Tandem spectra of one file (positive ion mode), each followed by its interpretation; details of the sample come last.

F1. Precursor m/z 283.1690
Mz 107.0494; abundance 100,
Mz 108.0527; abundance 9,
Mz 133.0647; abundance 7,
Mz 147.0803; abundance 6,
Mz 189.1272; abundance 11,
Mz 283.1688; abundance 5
Ion formula C19H23O2+; adduct and structure open. Observed at 245 s.
Structure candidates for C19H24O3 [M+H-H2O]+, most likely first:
Centrolobol, Oc1ccc(CCCCC(O)CCc2ccc(O)cc2)cc1 (10%)
none of these (90%)
Peaks:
283.1688 precursor
189.1272 C13H17O+ loss of C6H6O
147.0803 C10H11O+
133.0647 C9H9O+
107.0494 C7H7O+

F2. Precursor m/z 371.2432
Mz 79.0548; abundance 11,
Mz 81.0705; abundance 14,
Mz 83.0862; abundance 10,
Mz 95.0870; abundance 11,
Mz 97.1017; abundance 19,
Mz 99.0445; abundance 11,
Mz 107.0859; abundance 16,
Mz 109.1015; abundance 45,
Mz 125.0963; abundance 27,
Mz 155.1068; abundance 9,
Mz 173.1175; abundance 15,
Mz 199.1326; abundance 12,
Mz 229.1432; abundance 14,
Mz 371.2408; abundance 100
Level 4: C20H35O6+. Observed at 250 s.
Peaks:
371.2408 precursor
229.1432 C12H21O4+
199.1326 C11H19O3+
173.1175 C9H17O3+
155.1068 C9H15O2+
125.0963 C8H13O+
109.1015 C8H13+
107.0859 C8H11+
99.0445 C5H7O2+
97.1017 C7H13+
83.0862 C6H11+
81.0705 C6H9+
79.0548 C6H7+

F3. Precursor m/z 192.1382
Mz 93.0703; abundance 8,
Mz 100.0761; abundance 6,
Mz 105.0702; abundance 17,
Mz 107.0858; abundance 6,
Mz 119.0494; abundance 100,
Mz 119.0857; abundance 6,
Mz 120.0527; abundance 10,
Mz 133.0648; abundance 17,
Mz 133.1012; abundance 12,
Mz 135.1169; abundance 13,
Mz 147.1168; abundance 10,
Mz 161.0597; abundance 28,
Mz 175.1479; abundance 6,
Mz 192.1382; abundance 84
Ion formula C12H18NO+; adduct and structure open. Observed at 235 s.
Peaks:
192.1382 precursor
147.1168 C11H15+ loss of CH3NO
135.1169 C10H15+ loss of C2H3NO
133.0648 C9H9O+ loss of C3H9N
119.0857 C9H11+ loss of C3H7NO
119.0494 C8H7O+ loss of C4H11N
107.0858 C8H11+ loss of C4H7NO
105.0702 C8H9+ loss of C4H9NO
100.0761 C5H10NO+ loss of C7H8
93.0703 C7H9+ loss of C5H9NO

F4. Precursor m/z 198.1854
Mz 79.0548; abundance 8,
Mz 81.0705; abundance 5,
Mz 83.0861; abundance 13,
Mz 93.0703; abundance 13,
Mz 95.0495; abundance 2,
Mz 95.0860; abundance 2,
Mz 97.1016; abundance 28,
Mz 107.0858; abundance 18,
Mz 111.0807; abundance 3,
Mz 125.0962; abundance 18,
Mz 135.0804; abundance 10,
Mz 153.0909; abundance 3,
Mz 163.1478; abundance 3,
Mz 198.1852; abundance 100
Ion formula C12H24NO+; adduct and structure open. Observed at 240 s.
Peaks:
198.1852 precursor
163.1478 C12H19+ loss of H2O + NH3
125.0962 C8H13O+ loss of C4H11N
111.0807 C7H11O+ loss of C5H13N
107.0858 C8H11+ loss of C4H13NO
97.1016 C7H13+
95.0860 C7H11+
95.0495 C6H7O+
93.0703 C7H9+
83.0861 C6H11+
81.0705 C6H9+
79.0548 C6H7+

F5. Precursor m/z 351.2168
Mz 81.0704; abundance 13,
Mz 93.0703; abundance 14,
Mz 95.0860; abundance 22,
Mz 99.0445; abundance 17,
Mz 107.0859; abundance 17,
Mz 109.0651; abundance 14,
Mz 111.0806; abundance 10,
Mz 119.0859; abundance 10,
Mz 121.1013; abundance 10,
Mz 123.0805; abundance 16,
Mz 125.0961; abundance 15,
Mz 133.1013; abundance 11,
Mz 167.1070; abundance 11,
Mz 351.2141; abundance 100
Unknown. Observed at 239 s.

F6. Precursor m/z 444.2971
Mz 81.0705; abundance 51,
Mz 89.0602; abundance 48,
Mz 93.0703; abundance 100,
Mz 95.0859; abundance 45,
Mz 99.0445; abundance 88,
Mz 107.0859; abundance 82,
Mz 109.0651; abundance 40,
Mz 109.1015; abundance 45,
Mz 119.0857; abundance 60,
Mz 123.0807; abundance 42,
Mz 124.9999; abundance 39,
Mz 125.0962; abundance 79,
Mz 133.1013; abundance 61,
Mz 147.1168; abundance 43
Ion formula C23H42NO7+; adduct and structure open. Observed at 269 s.
Peaks:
147.1168 C11H15+
125.0962 C8H13O+
123.0807 C8H11O+
119.0857 C9H11+
109.1015 C8H13+
109.0651 C7H9O+
107.0859 C8H11+
99.0445 C5H7O2+
95.0859 C7H11+
93.0703 C7H9+
89.0602 C4H9O2+
81.0705 C6H9+

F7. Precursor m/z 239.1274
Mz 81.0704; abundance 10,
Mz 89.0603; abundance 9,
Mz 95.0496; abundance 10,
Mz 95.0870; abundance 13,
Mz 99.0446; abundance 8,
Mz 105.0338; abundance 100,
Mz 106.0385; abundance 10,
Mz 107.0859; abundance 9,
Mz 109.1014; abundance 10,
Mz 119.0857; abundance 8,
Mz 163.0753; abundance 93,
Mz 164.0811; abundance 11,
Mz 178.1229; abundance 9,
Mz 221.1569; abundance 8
Ion C13H19O4+, likely [M+H]+ of C13H18O4; structure open. Observed at 249 s.
Peaks:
163.0753 C10H11O2+ loss of C3H8O2
119.0857 C9H11+
109.1014 C8H13+
107.0859 C8H11+
105.0338 C7H5O+
99.0446 C5H7O2+
95.0496 C6H7O+
89.0603 C4H9O2+
81.0704 C6H9+

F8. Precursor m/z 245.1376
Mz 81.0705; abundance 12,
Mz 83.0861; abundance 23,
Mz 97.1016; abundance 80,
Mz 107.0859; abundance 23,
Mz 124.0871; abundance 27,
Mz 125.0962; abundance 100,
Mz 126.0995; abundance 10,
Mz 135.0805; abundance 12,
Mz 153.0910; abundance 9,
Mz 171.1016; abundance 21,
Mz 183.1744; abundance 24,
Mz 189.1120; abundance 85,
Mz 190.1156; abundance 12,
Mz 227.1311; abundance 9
Unknown. Observed at 238 s.

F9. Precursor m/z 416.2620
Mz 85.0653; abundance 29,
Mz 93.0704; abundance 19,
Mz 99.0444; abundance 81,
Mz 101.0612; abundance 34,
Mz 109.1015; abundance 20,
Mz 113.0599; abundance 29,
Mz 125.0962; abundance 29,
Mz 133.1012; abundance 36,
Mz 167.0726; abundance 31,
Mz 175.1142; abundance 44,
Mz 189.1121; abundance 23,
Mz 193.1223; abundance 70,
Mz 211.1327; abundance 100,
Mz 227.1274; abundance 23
Ion formula C21H38NO7+; adduct and structure open. Observed at 258 s.
Peaks:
227.1274 C12H19O4+
211.1327 C12H19O3+
193.1223 C12H17O2+
189.1121 C9H17O4+
167.0726 C12H9N+•
125.0962 C8H13O+
113.0599 C6H9O2+
109.1015 C8H13+
99.0444 C5H7O2+
93.0704 C7H9+
85.0653 C5H9O+

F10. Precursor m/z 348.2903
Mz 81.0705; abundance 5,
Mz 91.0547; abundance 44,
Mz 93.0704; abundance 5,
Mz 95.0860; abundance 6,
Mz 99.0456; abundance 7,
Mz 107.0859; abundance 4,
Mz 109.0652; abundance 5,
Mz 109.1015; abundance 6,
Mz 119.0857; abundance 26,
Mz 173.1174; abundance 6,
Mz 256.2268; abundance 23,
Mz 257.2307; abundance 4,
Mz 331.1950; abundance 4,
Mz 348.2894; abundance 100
Ion C22H38NO2+, likely [M]+ of C22H38NO2; structure open. Observed at 248 s.
Structure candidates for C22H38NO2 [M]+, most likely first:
C[N+](C)(CCCCCCCCCCCCC(=O)O)Cc1ccccc1 (in silico) (19%)
none of these (81%)
Peaks:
348.2894 precursor
256.2268 C15H30NO2+ loss of C7H8
119.0857 C9H11+
109.1015 C8H13+
109.0652 C7H9O+
107.0859 C8H11+
95.0860 C7H11+
93.0704 C7H9+
91.0547 C7H7+
81.0705 C6H9+

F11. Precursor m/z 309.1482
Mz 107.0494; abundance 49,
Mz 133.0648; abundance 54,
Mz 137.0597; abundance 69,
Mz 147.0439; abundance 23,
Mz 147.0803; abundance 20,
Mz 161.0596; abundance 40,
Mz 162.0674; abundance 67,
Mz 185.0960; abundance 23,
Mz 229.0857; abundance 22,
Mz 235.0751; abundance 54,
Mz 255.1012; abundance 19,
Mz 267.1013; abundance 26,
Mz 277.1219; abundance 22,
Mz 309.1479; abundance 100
Ion formula C20H21O3+; adduct and structure open. Observed at 273 s.
Peaks:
309.1479 precursor
277.1219 C19H17O2+ loss of CH4O
267.1013 C17H15O3+ loss of C3H6
255.1012 C16H15O3+ loss of C4H6
235.0751 C16H11O2+ loss of C4H10O
229.0857 C14H13O3+ loss of C6H8
185.0960 C13H13O+
162.0674 C10H10O2+•
161.0596 C10H9O2+
147.0803 C10H11O+
147.0439 C9H7O2+
137.0597 C8H9O2+
133.0648 C9H9O+
107.0494 C7H7O+

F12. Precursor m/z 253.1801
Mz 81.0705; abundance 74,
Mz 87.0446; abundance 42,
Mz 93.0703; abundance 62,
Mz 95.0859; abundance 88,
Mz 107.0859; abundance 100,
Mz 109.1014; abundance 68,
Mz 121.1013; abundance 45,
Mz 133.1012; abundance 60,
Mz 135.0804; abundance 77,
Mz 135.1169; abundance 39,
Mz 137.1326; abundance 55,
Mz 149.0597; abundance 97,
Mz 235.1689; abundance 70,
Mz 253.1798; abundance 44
Ion formula C15H25O3+; adduct and structure open. Observed at 237 s.
Peaks:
253.1798 precursor
235.1689 C15H23O2+ loss of H2O
137.1326 C10H17+
135.1169 C10H15+
135.0804 C9H11O+
121.1013 C9H13+
109.1014 C8H13+
107.0859 C8H11+
95.0859 C7H11+
93.0703 C7H9+
87.0446 C4H7O2+
81.0705 C6H9+

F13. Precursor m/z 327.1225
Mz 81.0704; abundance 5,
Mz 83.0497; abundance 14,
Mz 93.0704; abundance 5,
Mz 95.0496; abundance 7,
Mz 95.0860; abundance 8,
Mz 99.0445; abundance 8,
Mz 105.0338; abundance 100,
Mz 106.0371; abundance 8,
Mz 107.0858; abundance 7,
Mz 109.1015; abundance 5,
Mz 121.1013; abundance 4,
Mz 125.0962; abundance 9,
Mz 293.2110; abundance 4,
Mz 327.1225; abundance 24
Ion formula C19H19O5+; adduct and structure open. Observed at 253 s.
Peaks:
327.1225 precursor
125.0962 C8H13O+
121.1013 C9H13+
109.1015 C8H13+
107.0858 C8H11+
105.0338 C7H5O+
99.0445 C5H7O2+
95.0860 C7H11+
95.0496 C6H7O+
93.0704 C7H9+
83.0497 C5H7O+
81.0704 C6H9+

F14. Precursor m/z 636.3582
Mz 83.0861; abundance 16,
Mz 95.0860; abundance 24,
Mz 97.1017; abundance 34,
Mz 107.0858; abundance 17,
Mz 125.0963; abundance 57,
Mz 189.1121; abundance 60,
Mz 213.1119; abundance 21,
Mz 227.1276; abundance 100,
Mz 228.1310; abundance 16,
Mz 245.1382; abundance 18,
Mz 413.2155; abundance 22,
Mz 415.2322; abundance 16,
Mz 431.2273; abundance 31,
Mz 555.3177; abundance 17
Ion C30H54NO13+, likely [M+NH4]+ of C30H50O13; structure open. Observed at 275 s.
Peaks:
555.3177 C29H47O10+ loss of CH7NO3
431.2273 C21H35O9+
415.2322 C21H35O8+
413.2155 C21H33O8+
245.1382 C12H21O5+
227.1276 C12H19O4+
213.1119 C11H17O4+
189.1121 C9H17O4+
125.0963 C8H13O+
107.0858 C8H11+
97.1017 C7H13+
95.0860 C7H11+
83.0861 C6H11+

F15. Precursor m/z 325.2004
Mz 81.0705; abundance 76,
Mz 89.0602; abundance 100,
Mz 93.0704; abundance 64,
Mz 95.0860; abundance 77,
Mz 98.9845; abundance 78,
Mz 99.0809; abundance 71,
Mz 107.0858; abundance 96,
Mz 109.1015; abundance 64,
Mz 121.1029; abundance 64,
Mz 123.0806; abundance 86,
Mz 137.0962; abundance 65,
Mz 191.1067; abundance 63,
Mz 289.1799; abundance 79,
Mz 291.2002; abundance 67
Ion formula C18H29O5+; adduct and structure open. Observed at 271 s.
Peaks:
289.1799 C18H25O3+ loss of 2 H2O
191.1067 C12H15O2+
137.0962 C9H13O+
123.0806 C8H11O+
109.1015 C8H13+
107.0858 C8H11+
99.0809 C6H11O+
95.0860 C7H11+
93.0704 C7H9+
81.0705 C6H9+

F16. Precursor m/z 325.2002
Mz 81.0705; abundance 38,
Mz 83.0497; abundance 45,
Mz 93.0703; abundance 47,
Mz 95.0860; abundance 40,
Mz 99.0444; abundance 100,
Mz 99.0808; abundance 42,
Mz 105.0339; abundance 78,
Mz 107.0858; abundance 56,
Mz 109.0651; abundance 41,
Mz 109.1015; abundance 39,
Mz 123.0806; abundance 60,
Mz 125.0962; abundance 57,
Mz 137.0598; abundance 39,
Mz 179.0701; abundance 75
Ion formula C18H29O5+; adduct and structure open. Observed at 232 s.
Peaks:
179.0701 C10H11O3+
137.0598 C8H9O2+
125.0962 C8H13O+
123.0806 C8H11O+
109.1015 C8H13+
109.0651 C7H9O+
107.0858 C8H11+
105.0339 C7H5O+
99.0808 C6H11O+
99.0444 C5H7O2+
95.0860 C7H11+
93.0703 C7H9+
83.0497 C5H7O+
81.0705 C6H9+

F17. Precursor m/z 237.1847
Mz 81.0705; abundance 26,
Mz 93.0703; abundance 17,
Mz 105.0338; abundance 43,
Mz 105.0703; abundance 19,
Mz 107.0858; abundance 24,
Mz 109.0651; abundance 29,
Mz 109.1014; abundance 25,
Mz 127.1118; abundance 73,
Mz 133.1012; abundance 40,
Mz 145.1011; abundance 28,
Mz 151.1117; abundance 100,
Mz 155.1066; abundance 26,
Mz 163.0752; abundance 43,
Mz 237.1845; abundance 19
Ion formula C15H25O2+; adduct and structure open. Observed at 264 s.
Peaks:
237.1845 precursor
155.1066 C9H15O2+ loss of C6H10
151.1117 C10H15O+ loss of C5H10O
127.1118 C8H15O+
109.1014 C8H13+
109.0651 C7H9O+
107.0858 C8H11+
105.0703 C8H9+
105.0338 C7H5O+
93.0703 C7H9+
81.0705 C6H9+

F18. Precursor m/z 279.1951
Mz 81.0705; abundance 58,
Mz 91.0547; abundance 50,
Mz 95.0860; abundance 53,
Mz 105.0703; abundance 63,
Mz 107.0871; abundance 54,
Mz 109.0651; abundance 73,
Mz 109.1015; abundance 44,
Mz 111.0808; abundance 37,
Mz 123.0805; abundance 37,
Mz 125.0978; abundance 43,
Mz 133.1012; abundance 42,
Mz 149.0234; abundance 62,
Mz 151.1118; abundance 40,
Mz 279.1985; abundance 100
No confident match or formula. Observed at 250 s.

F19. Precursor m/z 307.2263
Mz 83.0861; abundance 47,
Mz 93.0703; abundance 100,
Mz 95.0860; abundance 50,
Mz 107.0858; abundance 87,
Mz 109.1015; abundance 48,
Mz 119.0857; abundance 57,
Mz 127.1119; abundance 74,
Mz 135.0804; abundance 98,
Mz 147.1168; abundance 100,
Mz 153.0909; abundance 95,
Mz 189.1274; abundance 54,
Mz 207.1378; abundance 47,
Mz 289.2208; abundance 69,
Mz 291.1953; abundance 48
Ion C19H31O3+, likely [M+H]+ of C19H30O3; structure open. Observed at 281 s.
Peaks:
291.1953 C18H27O3+ loss of CH4
207.1378 C13H19O2+
189.1274 C13H17O+
153.0909 C9H13O2+
147.1168 C11H15+
135.0804 C9H11O+
127.1119 C8H15O+
119.0857 C9H11+
109.1015 C8H13+
107.0858 C8H11+
95.0860 C7H11+
93.0703 C7H9+
83.0861 C6H11+

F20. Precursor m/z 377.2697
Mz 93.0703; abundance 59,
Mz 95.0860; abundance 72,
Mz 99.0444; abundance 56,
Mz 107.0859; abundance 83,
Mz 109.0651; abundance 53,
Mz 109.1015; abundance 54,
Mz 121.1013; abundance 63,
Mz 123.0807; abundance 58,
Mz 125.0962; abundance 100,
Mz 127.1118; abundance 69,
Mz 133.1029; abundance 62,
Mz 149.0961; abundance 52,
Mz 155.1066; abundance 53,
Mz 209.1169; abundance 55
Precursor ion composition C23H37O4+; no structure assigned. Observed at 248 s.
Peaks:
209.1169 C12H17O3+
155.1066 C9H15O2+
149.0961 C10H13O+
127.1118 C8H15O+
125.0962 C8H13O+
123.0807 C8H11O+
121.1013 C9H13+
109.1015 C8H13+
109.0651 C7H9O+
107.0859 C8H11+
99.0444 C5H7O2+
95.0860 C7H11+
93.0703 C7H9+

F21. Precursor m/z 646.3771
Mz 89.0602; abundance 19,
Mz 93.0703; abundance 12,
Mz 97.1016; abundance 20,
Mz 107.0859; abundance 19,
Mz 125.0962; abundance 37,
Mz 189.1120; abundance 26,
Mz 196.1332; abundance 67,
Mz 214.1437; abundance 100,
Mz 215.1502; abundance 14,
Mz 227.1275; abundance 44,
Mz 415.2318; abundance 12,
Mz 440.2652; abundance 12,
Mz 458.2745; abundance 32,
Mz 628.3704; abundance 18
Ion C32H56NO12+, likely [M+H]+ of C32H55NO12; structure open. Likely class: Glycerolipids. Observed at 270 s.
Peaks:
628.3704 C32H54NO11+ loss of H2O
458.2745 C23H40NO8+
440.2652 C23H38NO7+
415.2318 C21H35O8+
227.1275 C12H19O4+
214.1437 C11H20NO3+
196.1332 C11H18NO2+
189.1120 C9H17O4+
125.0962 C8H13O+
107.0859 C8H11+
97.1016 C7H13+
93.0703 C7H9+
89.0602 C4H9O2+

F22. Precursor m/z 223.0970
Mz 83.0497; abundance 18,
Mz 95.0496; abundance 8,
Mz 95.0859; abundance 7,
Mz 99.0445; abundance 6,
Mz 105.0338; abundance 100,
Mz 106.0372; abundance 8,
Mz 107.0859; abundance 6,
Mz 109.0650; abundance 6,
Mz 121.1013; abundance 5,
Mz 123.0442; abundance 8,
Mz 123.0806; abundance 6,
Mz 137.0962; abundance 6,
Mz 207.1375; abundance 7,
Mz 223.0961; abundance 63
Ion formula C12H15O4+; adduct and structure open. Observed at 251 s.
Structure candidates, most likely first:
[3-(hydroxymethyl)oxetan-3-yl]methyl benzoate, O=C(OCC1(CO)COC1)c1ccccc1 as [M+H]+ (15%)
[3-hydroxy-2,2-bis(hydroxymethyl)propyl] benzoate, O=C(OCC(CO)(CO)CO)c1ccccc1 as [M+H-H2O]+ (7%)
none of these (78%)
Peaks:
223.0961 precursor
137.0962 C9H13O+ loss of C3H2O3
123.0806 C8H11O+
123.0442 C7H7O2+
121.1013 C9H13+
109.0650 C7H9O+
107.0859 C8H11+
105.0338 C7H5O+
99.0445 C5H7O2+
95.0859 C7H11+
95.0496 C6H7O+
83.0497 C5H7O+

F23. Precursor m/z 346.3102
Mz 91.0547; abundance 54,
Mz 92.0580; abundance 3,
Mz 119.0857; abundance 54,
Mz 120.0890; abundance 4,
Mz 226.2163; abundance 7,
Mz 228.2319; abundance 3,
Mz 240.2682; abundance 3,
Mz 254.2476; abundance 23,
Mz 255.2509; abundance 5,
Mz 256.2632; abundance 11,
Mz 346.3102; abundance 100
Ion formula C23H40NO+; adduct and structure open. Observed at 280 s.
Peaks:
346.3102 precursor
256.2632 C16H34NO+ loss of C7H6
254.2476 C16H32NO+ loss of C7H8
240.2682 C16H34N+
228.2319 C14H30NO+
226.2163 C14H28NO+
119.0857 C9H11+
91.0547 C7H7+

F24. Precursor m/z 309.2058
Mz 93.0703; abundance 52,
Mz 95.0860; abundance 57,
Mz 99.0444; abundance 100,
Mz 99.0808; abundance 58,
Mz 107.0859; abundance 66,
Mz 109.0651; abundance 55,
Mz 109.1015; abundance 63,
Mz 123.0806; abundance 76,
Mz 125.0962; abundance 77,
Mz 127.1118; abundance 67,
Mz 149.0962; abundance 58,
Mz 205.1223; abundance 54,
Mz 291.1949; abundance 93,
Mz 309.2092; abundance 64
Unknown. Observed at 229 s.

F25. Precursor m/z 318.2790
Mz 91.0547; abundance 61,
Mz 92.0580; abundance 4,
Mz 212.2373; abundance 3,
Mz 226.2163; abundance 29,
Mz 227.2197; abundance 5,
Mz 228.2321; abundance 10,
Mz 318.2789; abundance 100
Ion C21H36NO+, likely [M]+ of C21H36NO; structure open. Observed at 252 s.
Structure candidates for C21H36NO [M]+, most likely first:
CC(=O)CCCCCCCCCC[N+](C)(C)Cc1ccccc1 (in silico) (20%)
benzyl-dodecanoyl-dimethylazanium, CCCCCCCCCCCC(=O)[N+](C)(C)Cc1ccccc1 (3%)
none of these (77%)
Peaks:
318.2789 precursor
228.2321 C14H30NO+ loss of C7H6
226.2163 C14H28NO+ loss of C7H8
212.2373 C14H30N+
91.0547 C7H7+

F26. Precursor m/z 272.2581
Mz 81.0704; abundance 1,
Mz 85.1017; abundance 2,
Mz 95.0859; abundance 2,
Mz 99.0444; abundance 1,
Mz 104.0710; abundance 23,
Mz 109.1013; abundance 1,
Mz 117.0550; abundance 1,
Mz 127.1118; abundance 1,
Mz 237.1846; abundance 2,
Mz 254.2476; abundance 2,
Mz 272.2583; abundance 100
Ion formula C16H34NO2+; adduct and structure open. Observed at 273 s.
Peaks:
272.2583 precursor
254.2476 C16H32NO+ loss of H2O
127.1118 C8H15O+
109.1013 C8H13+
104.0710 C4H10NO2+
99.0444 C5H7O2+
95.0859 C7H11+
85.1017 C6H13+
81.0704 C6H9+

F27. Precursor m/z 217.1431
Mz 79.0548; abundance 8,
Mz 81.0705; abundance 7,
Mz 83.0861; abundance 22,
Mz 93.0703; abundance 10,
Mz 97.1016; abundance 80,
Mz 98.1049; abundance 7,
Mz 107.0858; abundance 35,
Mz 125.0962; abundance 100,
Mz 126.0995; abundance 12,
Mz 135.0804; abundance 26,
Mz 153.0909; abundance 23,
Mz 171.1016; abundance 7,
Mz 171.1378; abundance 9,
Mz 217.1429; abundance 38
Ion formula C11H21O4+; adduct and structure open. Observed at 241 s.
Peaks:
217.1429 precursor
171.1378 C10H19O2+ loss of CH2O2
171.1016 C9H15O3+ loss of C2H6O
153.0909 C9H13O2+ loss of C2H8O2
135.0804 C9H11O+ loss of C2H10O3
125.0962 C8H13O+ loss of C3H8O3
107.0858 C8H11+
97.1016 C7H13+
93.0703 C7H9+
83.0861 C6H11+
81.0705 C6H9+
79.0548 C6H7+

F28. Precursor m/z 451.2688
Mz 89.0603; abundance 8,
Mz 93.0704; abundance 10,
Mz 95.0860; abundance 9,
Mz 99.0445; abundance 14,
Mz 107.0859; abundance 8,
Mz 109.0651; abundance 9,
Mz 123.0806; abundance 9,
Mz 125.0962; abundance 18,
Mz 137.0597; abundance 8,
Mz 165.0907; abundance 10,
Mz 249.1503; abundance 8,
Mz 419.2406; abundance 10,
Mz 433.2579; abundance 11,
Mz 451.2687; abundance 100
Ion C25H39O7+; neutral C25H38O7, RDBE 7; structure open. Observed at 236 s.
Peaks:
451.2687 precursor
433.2579 C25H37O6+ loss of H2O
165.0907 C10H13O2+
137.0597 C8H9O2+
125.0962 C8H13O+
123.0806 C8H11O+
109.0651 C7H9O+
107.0859 C8H11+
99.0445 C5H7O2+
95.0860 C7H11+
93.0704 C7H9+

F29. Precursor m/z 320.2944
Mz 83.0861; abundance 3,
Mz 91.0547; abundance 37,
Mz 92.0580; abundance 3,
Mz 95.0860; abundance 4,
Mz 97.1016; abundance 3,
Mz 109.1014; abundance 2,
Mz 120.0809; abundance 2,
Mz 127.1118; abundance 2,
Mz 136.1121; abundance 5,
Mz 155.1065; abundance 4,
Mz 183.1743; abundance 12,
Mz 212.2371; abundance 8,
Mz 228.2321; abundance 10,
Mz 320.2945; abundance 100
Ion formula C21H38NO+; adduct and structure open. Observed at 258 s.
Peaks:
320.2945 precursor
228.2321 C14H30NO+ loss of C7H8
212.2371 C14H30N+
183.1743 C12H23O+
136.1121 C9H14N+
127.1118 C8H15O+
120.0809 C8H10N+
109.1014 C8H13+
97.1016 C7H13+
95.0860 C7H11+
91.0547 C7H7+
83.0861 C6H11+

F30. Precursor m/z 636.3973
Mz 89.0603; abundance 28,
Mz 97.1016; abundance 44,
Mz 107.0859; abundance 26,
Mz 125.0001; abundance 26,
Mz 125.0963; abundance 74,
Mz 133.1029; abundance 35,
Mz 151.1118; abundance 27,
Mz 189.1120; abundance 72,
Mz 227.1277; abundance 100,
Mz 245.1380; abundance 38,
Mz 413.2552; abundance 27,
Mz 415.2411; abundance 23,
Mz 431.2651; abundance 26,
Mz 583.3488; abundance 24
Ion formula C31H58NO12+; adduct and structure open. Observed at 280 s.
Peaks:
583.3488 C31H51O10+ loss of 2 H2O + NH3
431.2651 C22H39O8+
413.2552 C22H37O7+
245.1380 C12H21O5+
227.1277 C12H19O4+
189.1120 C9H17O4+
151.1118 C10H15O+
125.0963 C8H13O+
107.0859 C8H11+
97.1016 C7H13+
89.0603 C4H9O2+

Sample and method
Source given for the study: environmental samples
Instrument: Q-Exactive
Preparation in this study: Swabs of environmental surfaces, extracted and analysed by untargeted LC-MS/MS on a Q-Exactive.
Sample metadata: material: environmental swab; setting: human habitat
Project: MS Human Habitat Group 2
